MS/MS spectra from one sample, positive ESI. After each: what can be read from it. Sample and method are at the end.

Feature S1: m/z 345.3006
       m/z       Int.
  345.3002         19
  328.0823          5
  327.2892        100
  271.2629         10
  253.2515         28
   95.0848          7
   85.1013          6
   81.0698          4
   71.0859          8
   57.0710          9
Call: The ion is C20H41O4+. Class: Glycerolipids. Estimated probability 1.00. Retention time: 3.1 min.
Peaks:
  m/z 57.0710 C4H9+
  m/z 71.0859 C5H11+
  m/z 81.0698 C6H9+
  m/z 85.1013 C6H13+
  m/z 95.0848 C7H11+
  m/z 253.2515 C17H33O+
  m/z 271.2629 C17H35O2+
  m/z 327.2892 C20H39O3+
  m/z 345.3002 C20H41O4+ precursor

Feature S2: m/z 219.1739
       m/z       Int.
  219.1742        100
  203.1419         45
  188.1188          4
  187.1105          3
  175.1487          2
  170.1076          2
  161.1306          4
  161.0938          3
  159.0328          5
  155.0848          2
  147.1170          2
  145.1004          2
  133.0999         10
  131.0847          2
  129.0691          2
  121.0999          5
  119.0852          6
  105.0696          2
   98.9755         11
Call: The ion is C15H23O+. Estimated probability 1.00. Retention time: 3.2 min.
Peaks:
  m/z 105.0696 C8H9+
  m/z 119.0852 C9H11+
  m/z 121.0999 C9H13+
  m/z 131.0847 C10H11+
  m/z 133.0999 C10H13+
  m/z 145.1004 C11H13+
  m/z 147.1170 C11H15+
  m/z 161.1306 C12H17+
  m/z 175.1487 C13H19+
  m/z 203.1419 C14H19O+
  m/z 219.1742 C15H23O+ precursor

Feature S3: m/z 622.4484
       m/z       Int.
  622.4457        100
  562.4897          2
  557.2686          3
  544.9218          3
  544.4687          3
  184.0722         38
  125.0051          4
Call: phosphatidylcholine; PC 24:0; C32H64NO8P; [M+H]+. Sum composition; the individual chains are not resolved. Retention time: 3.7 min.
Peaks:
  m/z 184.0722 C5H15NO4P+
  m/z 622.4457 C32H65NO8P+ precursor

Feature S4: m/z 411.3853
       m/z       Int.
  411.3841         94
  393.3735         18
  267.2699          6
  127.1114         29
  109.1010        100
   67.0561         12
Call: The ion is C26H51O3+. Class: Fatty Acyls. Estimated probability 1.00. Retention time: 4.6 min.
Peaks:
  m/z 109.1010 C8H13+
  m/z 127.1114 C8H15O+
  m/z 267.2699 C18H35O+
  m/z 393.3735 C26H49O2+
  m/z 411.3841 C26H51O3+ precursor

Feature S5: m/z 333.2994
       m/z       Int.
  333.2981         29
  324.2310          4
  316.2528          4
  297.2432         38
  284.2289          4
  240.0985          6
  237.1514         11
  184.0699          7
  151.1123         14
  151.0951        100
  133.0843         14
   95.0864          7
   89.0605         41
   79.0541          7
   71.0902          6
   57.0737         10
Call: Likely formula C19H40O4 ([M+H]+, ion C19H41O4+). Estimated probability 0.93. Retention time: 2.3 min.
Peaks:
  m/z 79.0541 C6H7+
  m/z 95.0864 C7H11+
  m/z 151.0951 C6H15O4+
  m/z 151.1123 C10H15O+
  m/z 333.2981 C19H41O4+ precursor
Structure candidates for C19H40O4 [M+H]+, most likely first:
  2-[2-(2-tridecoxyethoxy)ethoxy]ethanol, CCCCCCCCCCCCCOCCOCCOCCO: 0.39
  none of these: 0.61

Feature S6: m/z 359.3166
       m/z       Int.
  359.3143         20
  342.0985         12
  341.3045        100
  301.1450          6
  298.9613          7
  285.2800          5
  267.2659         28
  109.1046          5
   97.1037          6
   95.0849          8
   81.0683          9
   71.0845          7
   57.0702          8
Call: The ion is C21H43O4+. Class: Glycerolipids. Estimated probability 1.00. Retention time: 3.7 min.
Peaks:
  m/z 57.0702 C4H9+
  m/z 71.0845 C5H11+
  m/z 81.0683 C6H9+
  m/z 95.0849 C7H11+
  m/z 267.2659 C18H35O+
  m/z 285.2800 C18H37O2+
  m/z 341.3045 C21H41O3+
  m/z 359.3143 C21H43O4+ precursor

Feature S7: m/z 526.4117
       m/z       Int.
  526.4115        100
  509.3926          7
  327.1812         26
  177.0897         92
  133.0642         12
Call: Level 4: C30H55NO6 | [M+H]+. Retention time: 4.3 min.
Peaks:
  m/z 133.0642 C9H9O+
  m/z 177.0897 C11H13O2+
  m/z 327.1812 C17H27O6+
  m/z 526.4115 C30H56NO6+ precursor

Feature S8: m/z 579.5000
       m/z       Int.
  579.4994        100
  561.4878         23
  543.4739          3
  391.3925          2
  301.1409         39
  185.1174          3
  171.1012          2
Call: Level 4: C36H66O5 | [M+H]+. Retention time: 3.1 min.
Peaks:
  m/z 171.1012 C9H15O3+
  m/z 185.1174 C10H17O3+
  m/z 391.3925 C27H51O+
  m/z 543.4739 C36H63O3+
  m/z 561.4878 C36H65O4+
  m/z 579.4994 C36H67O5+ precursor

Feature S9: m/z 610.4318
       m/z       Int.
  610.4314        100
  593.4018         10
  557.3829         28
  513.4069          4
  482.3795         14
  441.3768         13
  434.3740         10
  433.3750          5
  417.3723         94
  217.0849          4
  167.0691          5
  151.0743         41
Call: Likely formula C34H56O8 ([M+NH4]+, ion C34H60NO8+). Class: Prenol lipids. Estimated probability 0.98. Retention time: 3.1 min.
Peaks:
  m/z 151.0743 C9H11O2+
  m/z 167.0691 C9H11O3+
  m/z 217.0849 C13H13O3+
  m/z 417.3723 C28H49O2+
  m/z 482.3795 C28H52NO5+
  m/z 557.3829 C34H53O6+
  m/z 593.4018 C34H57O8+
  m/z 610.4314 C34H60NO8+ precursor
Structure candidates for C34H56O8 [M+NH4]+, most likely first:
  Cc1c(OC2OC(C(=O)O)C(O)C(O)C2O)cc2c(c1C)OC(C)(CCCC(C)CCCC(C)CCCC(C)C)CC2 (in silico): 0.19
  none of these: 0.81

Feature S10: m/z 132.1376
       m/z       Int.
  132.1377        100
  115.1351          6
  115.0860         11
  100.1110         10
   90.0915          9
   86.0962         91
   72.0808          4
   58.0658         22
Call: Likely formula C7H17NO ([M+H]+, ion C7H18NO+). Class: Organonitrogen compounds. Estimated probability 0.91. Retention time: 3.5 min.
Peaks:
  m/z 58.0658 C3H8N+
  m/z 72.0808 C4H10N+
  m/z 86.0962 C5H12N+
  m/z 90.0915 C4H12NO+
  m/z 100.1110 C6H14N+
  m/z 132.1377 C7H18NO+ precursor

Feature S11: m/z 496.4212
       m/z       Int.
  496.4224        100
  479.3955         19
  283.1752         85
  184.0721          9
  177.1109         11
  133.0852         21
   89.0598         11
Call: Likely formula C26H54O7 ([M+NH4]+, ion C26H58NO7+). Class: Organooxygen compounds. Estimated probability 0.99. Retention time: 2.4 min.
Peaks:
  m/z 283.1752 C12H27O7+
  m/z 479.3955 C26H55O7+
  m/z 496.4224 C26H58NO7+ precursor
Structure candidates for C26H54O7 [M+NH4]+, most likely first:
  3,6,9,12,15,18-Hexaoxadotriacontan-1-ol, CCCCCCCCCCCCCCOCCOCCOCCOCCOCCOCCO: 0.30
  CCCCCCCCCCCCC(C)OCCOCCOCCOCCOCCOCCO (in silico): 0.07
  none of these: 0.63

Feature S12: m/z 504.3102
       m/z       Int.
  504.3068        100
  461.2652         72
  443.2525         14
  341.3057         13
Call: LPE 18:0, C23H48NO7P, [M+Na]+ (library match). Retention time: 2.6 min.
Peaks:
  m/z 341.3057 C21H41O3+
  m/z 443.2525 C21H41NaO6P+
  m/z 461.2652 C21H43NaO7P+
  m/z 504.3068 C23H48NNaO7P+ precursor

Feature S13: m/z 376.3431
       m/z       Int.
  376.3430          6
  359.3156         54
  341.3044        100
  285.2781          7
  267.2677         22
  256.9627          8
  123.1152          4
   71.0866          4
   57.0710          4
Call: Likely formula C21H42O4 ([M+NH4]+, ion C21H46NO4+). Class: Glycerolipids. Estimated probability 1.00. Retention time: 3.7 min.
Peaks:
  m/z 57.0710 C4H9+
  m/z 71.0866 C5H11+
  m/z 123.1152 C9H15+
  m/z 267.2677 C18H35O+
  m/z 285.2781 C18H37O2+
  m/z 341.3044 C21H41O3+
  m/z 359.3156 C21H43O4+
  m/z 376.3430 C21H46NO4+ precursor

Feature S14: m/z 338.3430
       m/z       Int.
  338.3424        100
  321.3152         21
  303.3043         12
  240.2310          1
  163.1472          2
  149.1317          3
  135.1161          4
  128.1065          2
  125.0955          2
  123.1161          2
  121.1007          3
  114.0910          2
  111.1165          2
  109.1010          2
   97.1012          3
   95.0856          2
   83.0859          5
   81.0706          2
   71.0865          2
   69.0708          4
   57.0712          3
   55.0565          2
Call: Lipid FA 22:1 amide (C22H43NO, [M+H]+), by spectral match. Retention time: 4.5 min.
Peaks:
  m/z 69.0708 C5H9+
  m/z 71.0865 C5H11+
  m/z 81.0706 C6H9+
  m/z 83.0859 C6H11+
  m/z 95.0856 C7H11+
  m/z 97.1012 C7H13+
  m/z 109.1010 C8H13+
  m/z 111.1165 C8H15+
  m/z 114.0910 C6H12NO+
  m/z 121.1007 C9H13+
  m/z 123.1161 C9H15+
  m/z 125.0955 C8H13O+
  m/z 128.1065 C7H14NO+
  m/z 135.1161 C10H15+
  m/z 149.1317 C11H17+
  m/z 163.1472 C12H19+
  m/z 240.2310 C15H30NO+
  m/z 303.3043 C22H39+
  m/z 321.3152 C22H41O+
  m/z 338.3424 C22H44NO+ precursor

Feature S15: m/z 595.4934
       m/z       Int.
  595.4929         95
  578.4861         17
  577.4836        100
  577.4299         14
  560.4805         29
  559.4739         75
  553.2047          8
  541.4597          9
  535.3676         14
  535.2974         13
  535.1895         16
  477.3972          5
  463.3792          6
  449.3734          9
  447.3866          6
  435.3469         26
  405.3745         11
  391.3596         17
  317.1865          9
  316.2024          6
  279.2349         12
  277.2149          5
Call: The ion is C36H67O6+. Estimated probability 0.95. Retention time: 2.3 min.
Peaks:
  m/z 277.2149 C18H29O2+
  m/z 391.3596 C26H47O2+
  m/z 405.3745 C27H49O2+
  m/z 435.3469 C27H47O4+
  m/z 463.3792 C29H51O4+
  m/z 541.4597 C36H61O3+
  m/z 559.4739 C36H63O4+
  m/z 577.4836 C36H65O5+
  m/z 595.4929 C36H67O6+ precursor

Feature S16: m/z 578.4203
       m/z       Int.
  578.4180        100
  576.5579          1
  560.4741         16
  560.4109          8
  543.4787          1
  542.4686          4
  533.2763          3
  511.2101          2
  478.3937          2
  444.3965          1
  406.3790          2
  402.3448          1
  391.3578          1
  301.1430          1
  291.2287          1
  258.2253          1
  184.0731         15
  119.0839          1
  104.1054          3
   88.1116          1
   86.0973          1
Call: Lipid: LPC 22:1 (C30H60NO7P, [M+H]+). Retention time: 3.5 min.
Peaks:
  m/z 86.0973 C5H12N+
  m/z 88.1116 C5H14N+
  m/z 104.1054 C5H14NO+
  m/z 119.0839 C9H11+
  m/z 184.0731 C5H15NO4P+
  m/z 291.2287 C19H31O2+
  m/z 391.3578 C26H47O2+
  m/z 560.4109 C30H59NO6P+
  m/z 578.4180 C30H61NO7P+ precursor

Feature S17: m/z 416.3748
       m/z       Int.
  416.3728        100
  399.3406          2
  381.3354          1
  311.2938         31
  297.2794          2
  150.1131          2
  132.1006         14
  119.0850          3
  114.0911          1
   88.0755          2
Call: The ion is C24H50NO4+. Class: Fatty Acyls. Estimated probability 1.00. Retention time: 4.0 min.
Peaks:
  m/z 88.0755 C4H10NO+
  m/z 114.0911 C6H12NO+
  m/z 119.0850 C9H11+
  m/z 132.1006 C6H14NO2+
  m/z 150.1131 C6H16NO3+
  m/z 297.2794 C19H37O2+
  m/z 311.2938 C20H39O2+
  m/z 381.3354 C24H45O3+
  m/z 416.3728 C24H50NO4+ precursor

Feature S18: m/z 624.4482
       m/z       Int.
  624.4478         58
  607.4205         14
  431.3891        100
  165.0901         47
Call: Likely formula C35H58O8 ([M+NH4]+, ion C35H62NO8+). Class: Prenol lipids. Estimated probability 1.00. Retention time: 3.2 min.
Peaks:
  m/z 165.0901 C10H13O2+
  m/z 431.3891 C29H51O2+
  m/z 607.4205 C35H59O8+
  m/z 624.4478 C35H62NO8+ precursor
Structure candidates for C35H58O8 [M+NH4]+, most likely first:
  Cc1c(C)c2c(c(C)c1OC1OC(C(=O)O)C(O)C(O)C1O)CCC(C)(CCCC(C)CCCC(C)CCCC(C)C)O2 (in silico): 0.23
  none of these: 0.77

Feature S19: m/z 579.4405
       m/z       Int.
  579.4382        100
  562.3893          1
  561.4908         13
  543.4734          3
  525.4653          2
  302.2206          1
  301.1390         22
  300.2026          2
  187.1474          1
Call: The ion is C36H60NaO4+. Another ion of the same compound would help confirm this. Estimated probability 0.96. Retention time: 3.7 min.
Peaks:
  m/z 187.1474 C14H19+
  m/z 301.1390 C16H22NaO4+
  m/z 579.4382 C36H60NaO4+ precursor

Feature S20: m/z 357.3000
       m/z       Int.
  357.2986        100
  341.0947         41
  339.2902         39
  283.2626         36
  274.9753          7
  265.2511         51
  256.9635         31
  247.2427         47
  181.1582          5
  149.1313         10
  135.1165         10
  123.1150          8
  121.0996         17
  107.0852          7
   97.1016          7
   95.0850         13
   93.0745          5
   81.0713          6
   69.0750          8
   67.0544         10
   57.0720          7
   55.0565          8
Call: [M+H]+ of MG 18:1, C21H40O4. Estimated probability 0.94. Retention time: 3.0 min.
Peaks:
  m/z 67.0544 C5H7+
  m/z 95.0850 C7H11+
  m/z 97.1016 C7H13+
  m/z 107.0852 C8H11+
  m/z 121.0996 C9H13+
  m/z 135.1165 C10H15+
  m/z 149.1313 C11H17+
  m/z 181.1582 C12H21O+
  m/z 247.2427 C18H31+
  m/z 265.2511 C18H33O+
  m/z 283.2626 C18H35O2+
  m/z 339.2902 C21H39O3+
  m/z 357.2986 C21H41O4+ precursor

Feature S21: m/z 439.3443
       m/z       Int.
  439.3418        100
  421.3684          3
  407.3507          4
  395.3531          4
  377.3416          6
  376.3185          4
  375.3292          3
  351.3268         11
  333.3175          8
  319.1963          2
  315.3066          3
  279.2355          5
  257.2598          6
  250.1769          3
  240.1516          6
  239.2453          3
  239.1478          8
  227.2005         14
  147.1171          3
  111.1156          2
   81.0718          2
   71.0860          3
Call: The ion is C26H47O5+. Another ion of the same compound would help confirm this. Estimated probability 0.94. Retention time: 4.0 min.
Peaks:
  m/z 71.0860 C5H11+
  m/z 111.1156 C8H15+
  m/z 147.1171 C11H15+
  m/z 227.2005 C14H27O2+
  m/z 315.3066 C23H39+
  m/z 351.3268 C23H43O2+
  m/z 377.3416 C25H45O2+
  m/z 395.3531 C25H47O3+
  m/z 439.3418 C26H47O5+ precursor

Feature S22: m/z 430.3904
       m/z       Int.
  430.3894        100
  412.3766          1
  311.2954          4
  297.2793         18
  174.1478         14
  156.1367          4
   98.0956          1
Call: Likely formula C25H51NO4 ([M+H]+, ion C25H52NO4+). Class: Fatty Acyls. Estimated probability 0.97. Retention time: 4.1 min.
Peaks:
  m/z 98.0956 C6H12N+
  m/z 156.1367 C9H18NO+
  m/z 174.1478 C9H20NO2+
  m/z 297.2793 C19H37O2+
  m/z 311.2954 C20H39O2+
  m/z 412.3766 C25H50NO3+
  m/z 430.3894 C25H52NO4+ precursor
Structure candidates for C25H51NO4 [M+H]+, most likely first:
  CCCCCCCCCCCCCCCC(=O)OC(C)CN(CC(C)O)CC(C)O (in silico): 0.17
  none of these: 0.83

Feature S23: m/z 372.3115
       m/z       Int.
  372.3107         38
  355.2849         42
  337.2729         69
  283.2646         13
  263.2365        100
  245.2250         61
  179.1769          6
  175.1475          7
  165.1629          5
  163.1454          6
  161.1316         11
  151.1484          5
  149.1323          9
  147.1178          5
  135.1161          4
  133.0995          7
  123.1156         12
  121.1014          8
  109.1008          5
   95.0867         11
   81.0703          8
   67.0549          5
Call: [M+NH4]+ of MG 18:2, C21H38O4. Estimated probability 0.96. Retention time: 2.4 min.
Peaks:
  m/z 67.0549 C5H7+
  m/z 81.0703 C6H9+
  m/z 95.0867 C7H11+
  m/z 109.1008 C8H13+
  m/z 121.1014 C9H13+
  m/z 123.1156 C9H15+
  m/z 133.0995 C10H13+
  m/z 135.1161 C10H15+
  m/z 147.1178 C11H15+
  m/z 149.1323 C11H17+
  m/z 151.1484 C11H19+
  m/z 161.1316 C12H17+
  m/z 165.1629 C12H21+
  m/z 175.1475 C13H19+
  m/z 245.2250 C18H29+
  m/z 263.2365 C18H31O+
  m/z 283.2646 C18H35O2+
  m/z 337.2729 C21H37O3+
  m/z 355.2849 C21H39O4+
  m/z 372.3107 C21H42NO4+ precursor

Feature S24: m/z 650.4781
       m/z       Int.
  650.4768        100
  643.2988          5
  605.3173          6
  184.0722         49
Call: [M+H]+ of PC 26:0, C34H68NO8P (rule-based lipid annotation). Retention time: 4.6 min.
Peaks:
  m/z 184.0722 C5H15NO4P+
  m/z 650.4768 C34H69NO8P+ precursor

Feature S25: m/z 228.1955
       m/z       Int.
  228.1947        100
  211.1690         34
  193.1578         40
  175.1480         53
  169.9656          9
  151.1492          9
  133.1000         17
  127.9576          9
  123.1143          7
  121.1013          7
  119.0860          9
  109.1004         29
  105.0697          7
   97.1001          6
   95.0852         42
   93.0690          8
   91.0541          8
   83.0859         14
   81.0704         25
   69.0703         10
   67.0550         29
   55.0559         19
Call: The ion is C13H26NO2+. Class: Fatty Acyls. Estimated probability 1.00. Retention time: 3.1 min.
Peaks:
  m/z 67.0550 C5H7+
  m/z 69.0703 C5H9+
  m/z 81.0704 C6H9+
  m/z 83.0859 C6H11+
  m/z 91.0541 C7H7+
  m/z 93.0690 C7H9+
  m/z 95.0852 C7H11+
  m/z 97.1001 C7H13+
  m/z 105.0697 C8H9+
  m/z 109.1004 C8H13+
  m/z 119.0860 C9H11+
  m/z 121.1013 C9H13+
  m/z 133.1000 C10H13+
  m/z 175.1480 C13H19+
  m/z 193.1578 C13H21O+
  m/z 211.1690 C13H23O2+
  m/z 228.1947 C13H26NO2+ precursor

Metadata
Preparation in this study: Serum lipid extraction.
Run type: pooled QC
Method: LC-QTOF positive mode
Project: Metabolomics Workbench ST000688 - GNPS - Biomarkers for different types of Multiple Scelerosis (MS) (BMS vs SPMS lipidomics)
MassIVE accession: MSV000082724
